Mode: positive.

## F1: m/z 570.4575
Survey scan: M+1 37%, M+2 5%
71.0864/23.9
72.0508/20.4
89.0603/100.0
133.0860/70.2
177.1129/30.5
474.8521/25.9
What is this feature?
Ion C29H64NO9+, likely [M+NH4]+ of C29H60O9; structure open. RT 279 s. Collision energy 30.
Assigned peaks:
m/z 177.1129 C8H17O4+
m/z 133.0860 C6H13O3+
m/z 89.0603 C4H9O2+
m/z 71.0864 C5H11+
Ranked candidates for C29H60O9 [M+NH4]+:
CCCCCCCCCCCC(C)OCCOCCOCCOCCOCCOCCOCCOCCO (26%)
CCCCCCCCCCCCCOCCOCCOCCOCCOCCOCCOCCOCCO (14%)
CCCCCCCCCCC(CC)OCCOCCOCCOCCOCCOCCOCCOCCO (in silico) (4%)
CCCCCCC(CCCCCC)OCCOCCOCCOCCOCCOCCOCCOCCO (in silico) (3%)
none of these (53%)

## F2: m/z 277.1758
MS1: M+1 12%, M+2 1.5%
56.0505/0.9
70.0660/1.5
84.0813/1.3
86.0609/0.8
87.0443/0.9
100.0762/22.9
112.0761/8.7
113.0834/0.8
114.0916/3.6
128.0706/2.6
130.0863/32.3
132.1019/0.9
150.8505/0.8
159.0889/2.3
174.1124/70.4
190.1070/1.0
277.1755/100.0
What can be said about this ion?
Ion C12H25N2O5+, likely [M+H]+ of C12H24N2O5; structure open. RT 290 s. Collision energy 30.
Assigned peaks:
m/z 277.1755 C12H25N2O5+ precursor
m/z 174.1124 C8H16NO3+
m/z 130.0863 C6H12NO2+
m/z 114.0916 C6H12NO+
m/z 112.0761 C6H10NO+
m/z 100.0762 C5H10NO+
Ranked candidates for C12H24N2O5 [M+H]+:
[O-][N+]1(CCOCC[N+]2([O-])CCOCC2)CCOCC1 (in silico) (15%)
4-[2-(2-morpholin-4-yloxyethoxy)ethoxy]morpholine, C(CON1CCOCC1)OCCON1CCOCC1 (4%)
none of these (81%)

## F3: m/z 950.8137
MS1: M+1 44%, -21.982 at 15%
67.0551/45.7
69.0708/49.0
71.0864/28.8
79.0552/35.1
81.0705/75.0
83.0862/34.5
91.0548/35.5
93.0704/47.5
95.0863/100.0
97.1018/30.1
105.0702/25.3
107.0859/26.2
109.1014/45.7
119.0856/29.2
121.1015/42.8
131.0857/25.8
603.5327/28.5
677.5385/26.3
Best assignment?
The ion is C61H108NO6+. RT 215 s. Collision energy 30.
Assigned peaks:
m/z 677.5385 C44H71NO4+•
m/z 131.0857 C10H11+
m/z 121.1015 C9H13+
m/z 119.0856 C9H11+
m/z 109.1014 C8H13+
m/z 107.0859 C8H11+
m/z 105.0702 C8H9+
m/z 97.1018 C7H13+
m/z 95.0863 C7H11+
m/z 93.0704 C7H9+
m/z 91.0548 C7H7+
m/z 83.0862 C6H11+
m/z 81.0705 C6H9+
m/z 79.0552 C6H7+
m/z 71.0864 C5H11+
m/z 69.0708 C5H9+
m/z 67.0551 C5H7+

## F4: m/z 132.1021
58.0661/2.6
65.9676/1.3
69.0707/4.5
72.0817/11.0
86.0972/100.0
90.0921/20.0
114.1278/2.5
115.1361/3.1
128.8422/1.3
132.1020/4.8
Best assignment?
Ion C6H14NO2+, likely [M+H]+ of C6H13NO2; structure open. RT 293 s. Collision energy 30.
Assigned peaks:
m/z 132.1020 C6H14NO2+ precursor
m/z 90.0921 C4H12NO+
m/z 86.0972 C5H12N+
m/z 72.0817 C4H10N+
m/z 69.0707 C5H9+
Ranked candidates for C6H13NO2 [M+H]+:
Leucine, CC(C)CC(N)C(=O)O (17%)
Isoleucine, CCC(C)C(N)C(=O)O (15%)
none of these (68%)

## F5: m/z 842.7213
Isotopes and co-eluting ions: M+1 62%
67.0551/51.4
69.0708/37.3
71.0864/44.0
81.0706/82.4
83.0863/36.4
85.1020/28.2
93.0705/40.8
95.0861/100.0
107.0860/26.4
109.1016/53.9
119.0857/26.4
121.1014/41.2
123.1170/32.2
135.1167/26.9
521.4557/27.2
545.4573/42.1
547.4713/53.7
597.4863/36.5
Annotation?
triacylglycerol; TG 50:5; C53H92O6; [M+NH4]+. Only the total of carbons and double bonds is known. RT 208 s. Collision energy 30.
Assigned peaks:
m/z 545.4573 C35H61O4+
m/z 135.1167 C10H15+
m/z 123.1170 C9H15+
m/z 121.1014 C9H13+
m/z 119.0857 C9H11+
m/z 109.1016 C8H13+
m/z 107.0860 C8H11+
m/z 95.0861 C7H11+
m/z 93.0705 C7H9+
m/z 85.1020 C6H13+
m/z 83.0863 C6H11+
m/z 81.0706 C6H9+
m/z 71.0864 C5H11+
m/z 69.0708 C5H9+
m/z 67.0551 C5H7+

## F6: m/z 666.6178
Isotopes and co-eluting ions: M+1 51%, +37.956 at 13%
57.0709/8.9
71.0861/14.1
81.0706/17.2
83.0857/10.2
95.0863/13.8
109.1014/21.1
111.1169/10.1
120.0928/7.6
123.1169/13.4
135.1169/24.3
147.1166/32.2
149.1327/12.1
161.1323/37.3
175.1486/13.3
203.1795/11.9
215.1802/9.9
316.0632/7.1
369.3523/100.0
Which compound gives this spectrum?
Level 3: CE 18:2 | C45H76O2 | [M+NH4]+. The chain is known only by its carbons and double bonds. RT 223 s. Collision energy 30.
Assigned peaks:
m/z 369.3523 C27H45+
m/z 215.1802 C16H23+
m/z 203.1795 C15H23+
m/z 175.1486 C13H19+
m/z 161.1323 C12H17+
m/z 149.1327 C11H17+
m/z 147.1166 C11H15+
m/z 135.1169 C10H15+
m/z 123.1169 C9H15+
m/z 111.1169 C8H15+
m/z 109.1014 C8H13+
m/z 95.0863 C7H11+
m/z 83.0857 C6H11+
m/z 81.0706 C6H9+
m/z 71.0861 C5H11+
m/z 57.0709 C4H9+

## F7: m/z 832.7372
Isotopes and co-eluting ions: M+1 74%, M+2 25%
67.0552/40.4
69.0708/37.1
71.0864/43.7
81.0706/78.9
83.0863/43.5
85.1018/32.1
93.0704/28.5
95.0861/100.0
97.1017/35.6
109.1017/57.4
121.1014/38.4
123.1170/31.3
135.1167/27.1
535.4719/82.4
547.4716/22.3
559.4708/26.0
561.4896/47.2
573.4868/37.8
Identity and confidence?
Level 3: TG 49:3 | C52H94O6 | [M+NH4]+. Sum composition; the individual chains are not resolved. RT 211 s. Collision energy 30.
Assigned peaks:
m/z 561.4896 C36H65O4+
m/z 135.1167 C10H15+
m/z 123.1170 C9H15+
m/z 121.1014 C9H13+
m/z 109.1017 C8H13+
m/z 97.1017 C7H13+
m/z 95.0861 C7H11+
m/z 93.0704 C7H9+
m/z 85.1018 C6H13+
m/z 83.0863 C6H11+
m/z 81.0706 C6H9+
m/z 71.0864 C5H11+
m/z 69.0708 C5H9+
m/z 67.0552 C5H7+

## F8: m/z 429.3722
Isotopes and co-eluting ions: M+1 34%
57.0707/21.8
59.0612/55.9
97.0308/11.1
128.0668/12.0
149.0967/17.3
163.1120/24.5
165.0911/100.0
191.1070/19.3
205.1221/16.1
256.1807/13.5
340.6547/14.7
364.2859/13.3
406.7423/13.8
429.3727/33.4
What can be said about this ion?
The ion is C29H49O2+. RT 220 s. Collision energy 30.
Assigned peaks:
m/z 429.3727 C29H49O2+ precursor
m/z 191.1070 C12H15O2+
m/z 165.0911 C10H13O2+
m/z 163.1120 C11H15O+
m/z 149.0967 C10H13O+
m/z 57.0707 C4H9+

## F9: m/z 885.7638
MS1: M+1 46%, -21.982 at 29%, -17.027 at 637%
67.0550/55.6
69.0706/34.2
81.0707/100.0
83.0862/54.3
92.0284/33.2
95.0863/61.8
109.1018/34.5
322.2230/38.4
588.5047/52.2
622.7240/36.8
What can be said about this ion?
The ion is C55H101N2O6+. Another ion of the same compound would help confirm this. RT 211 s. Collision energy 30.
Assigned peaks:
m/z 322.2230 C15H32NO6+
m/z 109.1018 C8H13+
m/z 95.0863 C7H11+
m/z 83.0862 C6H11+
m/z 81.0707 C6H9+
m/z 69.0706 C5H9+
m/z 67.0550 C5H7+

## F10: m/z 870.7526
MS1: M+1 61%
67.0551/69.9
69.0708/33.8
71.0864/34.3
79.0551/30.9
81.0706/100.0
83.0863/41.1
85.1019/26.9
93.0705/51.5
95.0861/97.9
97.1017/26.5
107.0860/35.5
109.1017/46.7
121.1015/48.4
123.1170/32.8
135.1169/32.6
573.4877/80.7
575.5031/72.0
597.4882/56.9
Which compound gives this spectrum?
Level 3: TG 52:5 | C55H96O6 | [M+NH4]+. RT 211 s. Collision energy 30.
Assigned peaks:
m/z 597.4882 C39H65O4+
m/z 135.1169 C10H15+
m/z 123.1170 C9H15+
m/z 121.1015 C9H13+
m/z 109.1017 C8H13+
m/z 107.0860 C8H11+
m/z 97.1017 C7H13+
m/z 95.0861 C7H11+
m/z 93.0705 C7H9+
m/z 85.1019 C6H13+
m/z 83.0863 C6H11+
m/z 81.0706 C6H9+
m/z 79.0551 C6H7+
m/z 71.0864 C5H11+
m/z 69.0708 C5H9+
m/z 67.0551 C5H7+

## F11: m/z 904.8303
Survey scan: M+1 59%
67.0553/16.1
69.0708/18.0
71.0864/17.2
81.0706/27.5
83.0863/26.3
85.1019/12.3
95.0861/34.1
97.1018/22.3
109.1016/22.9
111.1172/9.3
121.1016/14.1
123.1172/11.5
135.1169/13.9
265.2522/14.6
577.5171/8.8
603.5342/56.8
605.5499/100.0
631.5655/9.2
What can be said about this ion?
Lipid: TG 54:2 (C57H106O6, [M+NH4]+). RT 220 s. Collision energy 30.
Assigned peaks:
m/z 135.1169 C10H15+
m/z 123.1172 C9H15+
m/z 121.1016 C9H13+
m/z 111.1172 C8H15+
m/z 109.1016 C8H13+
m/z 97.1018 C7H13+
m/z 95.0861 C7H11+
m/z 85.1019 C6H13+
m/z 83.0863 C6H11+
m/z 81.0706 C6H9+
m/z 71.0864 C5H11+
m/z 69.0708 C5H9+
m/z 67.0553 C5H7+

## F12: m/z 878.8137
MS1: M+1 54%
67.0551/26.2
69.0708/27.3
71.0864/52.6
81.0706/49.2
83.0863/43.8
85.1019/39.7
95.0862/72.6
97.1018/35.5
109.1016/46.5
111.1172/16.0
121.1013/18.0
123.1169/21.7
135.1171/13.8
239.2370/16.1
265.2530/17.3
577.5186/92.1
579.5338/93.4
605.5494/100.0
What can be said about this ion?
Level 3: TG 52:1 | C55H104O6 | [M+NH4]+. Sum composition; the individual chains are not resolved. RT 220 s. Collision energy 30.
Assigned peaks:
m/z 265.2530 C18H33O+
m/z 135.1171 C10H15+
m/z 123.1169 C9H15+
m/z 121.1013 C9H13+
m/z 111.1172 C8H15+
m/z 109.1016 C8H13+
m/z 97.1018 C7H13+
m/z 95.0862 C7H11+
m/z 85.1019 C6H13+
m/z 83.0863 C6H11+
m/z 81.0706 C6H9+
m/z 71.0864 C5H11+
m/z 69.0708 C5H9+
m/z 67.0551 C5H7+

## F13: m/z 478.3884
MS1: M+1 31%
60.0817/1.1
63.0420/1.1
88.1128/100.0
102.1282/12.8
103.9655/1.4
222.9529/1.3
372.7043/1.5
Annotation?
Ion formula probably C29H52NO4+. RT 212 s. Collision energy 30.
Assigned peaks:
m/z 102.1282 C6H16N+
m/z 88.1128 C5H14N+

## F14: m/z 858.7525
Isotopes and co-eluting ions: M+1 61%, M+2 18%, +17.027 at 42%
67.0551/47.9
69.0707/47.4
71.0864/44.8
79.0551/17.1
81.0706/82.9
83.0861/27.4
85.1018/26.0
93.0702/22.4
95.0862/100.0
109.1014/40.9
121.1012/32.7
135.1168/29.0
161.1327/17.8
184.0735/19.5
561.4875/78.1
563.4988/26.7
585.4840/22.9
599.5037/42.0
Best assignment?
Level 3: TG 51:4 | C54H96O6 | [M+NH4]+. Only the total of carbons and double bonds is known. RT 212 s. Collision energy 30.
Assigned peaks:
m/z 599.5037 C39H67O4+
m/z 161.1327 C12H17+
m/z 135.1168 C10H15+
m/z 121.1012 C9H13+
m/z 109.1014 C8H13+
m/z 95.0862 C7H11+
m/z 93.0702 C7H9+
m/z 85.1018 C6H13+
m/z 83.0861 C6H11+
m/z 81.0706 C6H9+
m/z 79.0551 C6H7+
m/z 71.0864 C5H11+
m/z 69.0707 C5H9+
m/z 67.0551 C5H7+

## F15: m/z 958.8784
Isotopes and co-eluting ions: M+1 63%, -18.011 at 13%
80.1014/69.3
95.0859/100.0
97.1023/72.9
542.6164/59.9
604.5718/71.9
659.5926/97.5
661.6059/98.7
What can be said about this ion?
The ion is C61H116NO6+. RT 222 s. Collision energy 30.
Assigned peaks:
m/z 661.6059 C42H79NO4+•
m/z 604.5718 C39H74NO3+
m/z 97.1023 C7H13+
m/z 95.0859 C7H11+

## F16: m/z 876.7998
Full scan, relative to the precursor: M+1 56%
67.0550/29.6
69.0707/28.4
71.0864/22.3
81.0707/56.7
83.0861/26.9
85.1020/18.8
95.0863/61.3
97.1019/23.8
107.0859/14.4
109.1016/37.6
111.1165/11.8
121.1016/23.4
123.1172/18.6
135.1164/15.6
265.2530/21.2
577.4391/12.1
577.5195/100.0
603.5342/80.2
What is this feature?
Level 3: TG 52:2 | C55H102O6 | [M+NH4]+. Sum composition; the individual chains are not resolved. RT 224 s. Collision energy 30.
Assigned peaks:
m/z 577.5195 C37H69O4+
m/z 265.2530 C18H33O+
m/z 123.1172 C9H15+
m/z 121.1016 C9H13+
m/z 111.1165 C8H15+
m/z 109.1016 C8H13+
m/z 107.0859 C8H11+
m/z 97.1019 C7H13+
m/z 95.0863 C7H11+
m/z 85.1020 C6H13+
m/z 83.0861 C6H11+
m/z 81.0707 C6H9+
m/z 71.0864 C5H11+
m/z 69.0707 C5H9+
m/z 67.0550 C5H7+

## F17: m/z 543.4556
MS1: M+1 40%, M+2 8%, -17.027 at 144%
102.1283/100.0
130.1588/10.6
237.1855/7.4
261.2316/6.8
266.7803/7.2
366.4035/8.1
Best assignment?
The ion is C27H63N2O8+. Another ion of the same compound would help confirm this. RT 243 s. Collision energy 30.
Assigned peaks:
m/z 237.1855 C15H25O2+
m/z 130.1588 C8H20N+
m/z 102.1283 C6H16N+

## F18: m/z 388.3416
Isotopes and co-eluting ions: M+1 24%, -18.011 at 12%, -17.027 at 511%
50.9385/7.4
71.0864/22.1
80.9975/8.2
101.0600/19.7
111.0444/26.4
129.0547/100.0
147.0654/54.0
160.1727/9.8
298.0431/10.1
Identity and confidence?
The ion is C22H46NO4+. Likely class: Fatty Acyls. RT 220 s. Collision energy 30.
Assigned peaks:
m/z 147.0654 C6H11O4+
m/z 129.0547 C6H9O3+
m/z 111.0444 C6H7O2+
m/z 101.0600 C5H9O2+
m/z 80.9975 C4HO2+
m/z 71.0864 C5H11+

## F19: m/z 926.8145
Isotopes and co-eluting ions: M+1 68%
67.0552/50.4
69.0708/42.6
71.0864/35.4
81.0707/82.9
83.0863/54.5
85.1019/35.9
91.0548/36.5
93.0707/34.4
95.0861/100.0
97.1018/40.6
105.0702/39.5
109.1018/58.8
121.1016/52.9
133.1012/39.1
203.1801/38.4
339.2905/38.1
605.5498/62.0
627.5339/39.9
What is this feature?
The ion is C57H109NNaO6+. Another ion of the same compound would help confirm this. RT 217 s. Collision energy 30.
Assigned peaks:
m/z 627.5339 C39H72NaO4+
m/z 605.5498 C37H74NaO4+
m/z 339.2905 C21H39O3+
m/z 203.1801 C15H23+
m/z 133.1012 C10H13+
m/z 121.1016 C9H13+
m/z 109.1018 C8H13+
m/z 105.0702 C8H9+
m/z 97.1018 C7H13+
m/z 95.0861 C7H11+
m/z 93.0707 C7H9+
m/z 91.0548 C7H7+
m/z 85.1019 C6H13+
m/z 83.0863 C6H11+
m/z 81.0707 C6H9+
m/z 71.0864 C5H11+
m/z 69.0708 C5H9+
m/z 67.0552 C5H7+

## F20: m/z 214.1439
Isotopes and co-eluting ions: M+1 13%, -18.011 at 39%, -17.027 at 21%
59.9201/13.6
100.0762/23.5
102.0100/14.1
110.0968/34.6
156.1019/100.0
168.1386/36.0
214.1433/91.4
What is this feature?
Ion C11H20NO3+, likely [M+H]+ of C11H19NO3; structure open. RT 281 s. Collision energy 30.
Assigned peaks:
m/z 214.1433 C11H20NO3+ precursor
m/z 168.1386 C10H18NO+
m/z 156.1019 C8H14NO2+
m/z 110.0968 C7H12N+
m/z 100.0762 C5H10NO+
Ranked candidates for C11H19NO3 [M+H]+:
CC(=O)CC(C)NC1(C(=O)O)CCCC1 (in silico) (17%)
4-ethyl-6,6-dimethyl-3-(2-oxopropyl)morpholin-2-one, CCN1CC(C)(C)OC(=O)C1CC(C)=O (3%)
4-methyl-2-(4-oxopentan-2-ylideneamino)pentanoic acid, CC(=O)CC(C)=NC(CC(C)C)C(=O)O (3%)
none of these (77%)

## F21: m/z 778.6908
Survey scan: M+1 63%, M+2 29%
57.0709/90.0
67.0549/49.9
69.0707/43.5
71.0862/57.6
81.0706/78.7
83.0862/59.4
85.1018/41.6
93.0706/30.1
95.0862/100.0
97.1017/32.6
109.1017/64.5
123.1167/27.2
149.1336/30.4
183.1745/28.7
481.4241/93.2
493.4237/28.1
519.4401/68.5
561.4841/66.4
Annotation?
Ion C48H92NO6+, likely [M+NH4]+ of C48H88O6; structure open. RT 208 s. Collision energy 30.
Assigned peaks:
m/z 183.1745 C12H23O+
m/z 149.1336 C11H17+
m/z 123.1167 C9H15+
m/z 109.1017 C8H13+
m/z 97.1017 C7H13+
m/z 95.0862 C7H11+
m/z 93.0706 C7H9+
m/z 85.1018 C6H13+
m/z 83.0862 C6H11+
m/z 81.0706 C6H9+
m/z 71.0862 C5H11+
m/z 69.0707 C5H9+
m/z 67.0549 C5H7+
m/z 57.0709 C4H9+

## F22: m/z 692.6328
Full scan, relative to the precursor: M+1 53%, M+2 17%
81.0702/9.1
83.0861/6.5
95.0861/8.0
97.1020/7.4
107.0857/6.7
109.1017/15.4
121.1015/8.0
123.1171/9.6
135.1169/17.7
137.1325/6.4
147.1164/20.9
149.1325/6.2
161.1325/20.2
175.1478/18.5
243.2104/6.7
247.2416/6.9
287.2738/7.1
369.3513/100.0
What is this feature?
Fragments are those of a cholesteryl ester. Mass fits CE 20:3, C47H78O2, as [M+NH4]+. The chain is known only by its carbons and double bonds. RT 218 s. Collision energy 30.
Assigned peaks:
m/z 287.2738 C21H35+
m/z 161.1325 C12H17+
m/z 149.1325 C11H17+
m/z 137.1325 C10H17+
m/z 135.1169 C10H15+
m/z 123.1171 C9H15+
m/z 121.1015 C9H13+
m/z 109.1017 C8H13+
m/z 107.0857 C8H11+
m/z 97.1020 C7H13+
m/z 95.0861 C7H11+
m/z 83.0861 C6H11+
m/z 81.0702 C6H9+

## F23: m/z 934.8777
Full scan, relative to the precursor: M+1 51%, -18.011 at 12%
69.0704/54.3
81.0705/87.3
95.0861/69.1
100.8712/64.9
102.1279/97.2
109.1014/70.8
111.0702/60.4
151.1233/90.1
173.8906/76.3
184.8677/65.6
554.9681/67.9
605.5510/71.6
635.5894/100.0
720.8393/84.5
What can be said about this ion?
The ion is C59H116NO6+. RT 224 s. Collision energy 30.
Assigned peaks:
m/z 605.5510 C39H73O4+
m/z 109.1014 C8H13+
m/z 95.0861 C7H11+
m/z 81.0705 C6H9+
m/z 69.0704 C5H9+

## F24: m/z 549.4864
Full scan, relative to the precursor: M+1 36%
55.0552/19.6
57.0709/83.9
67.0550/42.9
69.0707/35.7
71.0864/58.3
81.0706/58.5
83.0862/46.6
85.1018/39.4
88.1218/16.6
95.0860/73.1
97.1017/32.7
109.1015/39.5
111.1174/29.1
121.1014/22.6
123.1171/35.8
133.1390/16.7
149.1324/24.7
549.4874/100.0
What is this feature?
Ion C35H65O4+, likely [M+H-H2O]+ of C35H66O5; structure open. Likely class: Glycerolipids. RT 215 s. Collision energy 30.
Assigned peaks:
m/z 549.4874 C35H65O4+ precursor
m/z 149.1324 C11H17+
m/z 123.1171 C9H15+
m/z 121.1014 C9H13+
m/z 111.1174 C8H15+
m/z 109.1015 C8H13+
m/z 97.1017 C7H13+
m/z 95.0860 C7H11+
m/z 85.1018 C6H13+
m/z 83.0862 C6H11+
m/z 81.0706 C6H9+
m/z 71.0864 C5H11+
m/z 69.0707 C5H9+
m/z 67.0550 C5H7+
m/z 57.0709 C4H9+
m/z 55.0552 C4H7+

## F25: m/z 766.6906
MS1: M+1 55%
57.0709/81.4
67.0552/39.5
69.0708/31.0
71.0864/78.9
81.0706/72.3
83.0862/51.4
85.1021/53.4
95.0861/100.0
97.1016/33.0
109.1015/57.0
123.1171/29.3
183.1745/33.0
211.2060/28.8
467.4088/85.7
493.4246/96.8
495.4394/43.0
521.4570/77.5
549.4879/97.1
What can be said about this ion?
The ion is C47H92NO6+. Likely class: Glycerolipids. RT 211 s. Collision energy 30.
Assigned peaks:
m/z 521.4570 C33H61O4+
m/z 211.2060 C14H27O+
m/z 183.1745 C12H23O+
m/z 123.1171 C9H15+
m/z 109.1015 C8H13+
m/z 97.1016 C7H13+
m/z 95.0861 C7H11+
m/z 85.1021 C6H13+
m/z 83.0862 C6H11+
m/z 81.0706 C6H9+
m/z 71.0864 C5H11+
m/z 69.0708 C5H9+
m/z 67.0552 C5H7+
m/z 57.0709 C4H9+

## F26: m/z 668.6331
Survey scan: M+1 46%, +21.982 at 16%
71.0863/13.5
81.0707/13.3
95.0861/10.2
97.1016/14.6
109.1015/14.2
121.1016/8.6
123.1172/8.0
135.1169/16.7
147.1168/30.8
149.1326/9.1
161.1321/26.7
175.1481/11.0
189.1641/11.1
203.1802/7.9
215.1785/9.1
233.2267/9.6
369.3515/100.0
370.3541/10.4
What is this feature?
cholesteryl ester; CE 18:1; C45H78O2; [M+NH4]+. RT 221 s. Collision energy 30.
Assigned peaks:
m/z 233.2267 C17H29+
m/z 203.1802 C15H23+
m/z 189.1641 C14H21+
m/z 175.1481 C13H19+
m/z 149.1326 C11H17+
m/z 147.1168 C11H15+
m/z 135.1169 C10H15+
m/z 123.1172 C9H15+
m/z 121.1016 C9H13+
m/z 109.1015 C8H13+
m/z 97.1016 C7H13+
m/z 95.0861 C7H11+
m/z 81.0707 C6H9+
m/z 71.0863 C5H11+

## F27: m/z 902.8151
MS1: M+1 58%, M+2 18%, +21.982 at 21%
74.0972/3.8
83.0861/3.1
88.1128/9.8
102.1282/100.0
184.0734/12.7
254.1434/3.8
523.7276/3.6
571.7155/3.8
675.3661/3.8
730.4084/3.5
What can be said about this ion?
The ion is C57H108NO6+. RT 211 s. Collision energy 30.
Assigned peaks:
m/z 184.0734 C9H12O4+•

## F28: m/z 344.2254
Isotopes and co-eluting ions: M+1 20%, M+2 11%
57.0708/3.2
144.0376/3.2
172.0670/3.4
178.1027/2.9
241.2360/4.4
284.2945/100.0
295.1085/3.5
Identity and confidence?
Unassigned. RT 254 s. Collision energy 30.

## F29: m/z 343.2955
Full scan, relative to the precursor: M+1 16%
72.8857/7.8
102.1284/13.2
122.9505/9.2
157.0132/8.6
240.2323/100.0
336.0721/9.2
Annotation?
The ion is C19H39N2O3+. Likely class: Carboxylic acids and derivatives. RT 244 s. Collision energy 30.
Assigned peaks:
m/z 240.2323 C15H30NO+
m/z 102.1284 C6H16N+

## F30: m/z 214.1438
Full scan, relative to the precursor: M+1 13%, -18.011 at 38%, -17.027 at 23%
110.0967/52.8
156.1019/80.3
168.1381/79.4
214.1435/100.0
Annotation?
Ion C11H20NO3+, likely [M+H]+ of C11H19NO3; structure open. RT 236 s. Collision energy 30.
Assigned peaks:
m/z 214.1435 C11H20NO3+ precursor
m/z 168.1381 C10H18NO+
m/z 156.1019 C8H14NO2+
m/z 110.0967 C7H12N+
Ranked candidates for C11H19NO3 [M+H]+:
CC(=O)CC(C)NC1(C(=O)O)CCCC1 (in silico) (14%)
CC(=O)CCNC1(C(=O)O)CCCCC1 (in silico) (3%)
none of these (83%)

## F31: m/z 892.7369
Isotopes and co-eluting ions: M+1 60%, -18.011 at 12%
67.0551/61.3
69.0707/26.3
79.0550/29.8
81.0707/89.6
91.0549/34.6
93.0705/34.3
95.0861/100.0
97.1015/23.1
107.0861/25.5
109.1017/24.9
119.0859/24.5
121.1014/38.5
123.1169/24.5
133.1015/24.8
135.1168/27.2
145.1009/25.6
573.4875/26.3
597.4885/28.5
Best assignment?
Level 3: TG 54:8 | C57H94O6 | [M+NH4]+. Only the total of carbons and double bonds is known. RT 207 s. Collision energy 30.
Assigned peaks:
m/z 597.4885 C39H65O4+
m/z 135.1168 C10H15+
m/z 133.1015 C10H13+
m/z 123.1169 C9H15+
m/z 121.1014 C9H13+
m/z 119.0859 C9H11+
m/z 109.1017 C8H13+
m/z 107.0861 C8H11+
m/z 97.1015 C7H13+
m/z 95.0861 C7H11+
m/z 93.0705 C7H9+
m/z 91.0549 C7H7+
m/z 81.0707 C6H9+
m/z 79.0550 C6H7+
m/z 69.0707 C5H9+
m/z 67.0551 C5H7+

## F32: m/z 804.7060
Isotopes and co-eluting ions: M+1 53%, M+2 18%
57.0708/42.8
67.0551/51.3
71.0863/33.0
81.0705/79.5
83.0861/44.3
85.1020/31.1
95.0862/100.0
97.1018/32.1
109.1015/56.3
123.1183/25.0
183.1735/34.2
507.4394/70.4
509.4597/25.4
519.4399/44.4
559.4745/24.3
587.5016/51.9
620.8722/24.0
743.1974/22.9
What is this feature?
Ion formula probably C50H94NO6+. RT 209 s. Collision energy 30.
Assigned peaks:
m/z 559.4745 C36H63O4+
m/z 509.4597 C32H61O4+
m/z 123.1183 C9H15+
m/z 109.1015 C8H13+
m/z 97.1018 C7H13+
m/z 95.0862 C7H11+
m/z 85.1020 C6H13+
m/z 83.0861 C6H11+
m/z 81.0705 C6H9+
m/z 71.0863 C5H11+
m/z 67.0551 C5H7+
m/z 57.0708 C4H9+

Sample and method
Sample origin: Homo sapiens
Mass spectrometer: Thermo Q Exactive Orbitrap
Clinical group: maple syrup urine disease
Method: reversed-phase C18, positive mode
Material: whole blood
Extract: methanol
Run details: disease state: MSUD; sample source: Whole blood
Title: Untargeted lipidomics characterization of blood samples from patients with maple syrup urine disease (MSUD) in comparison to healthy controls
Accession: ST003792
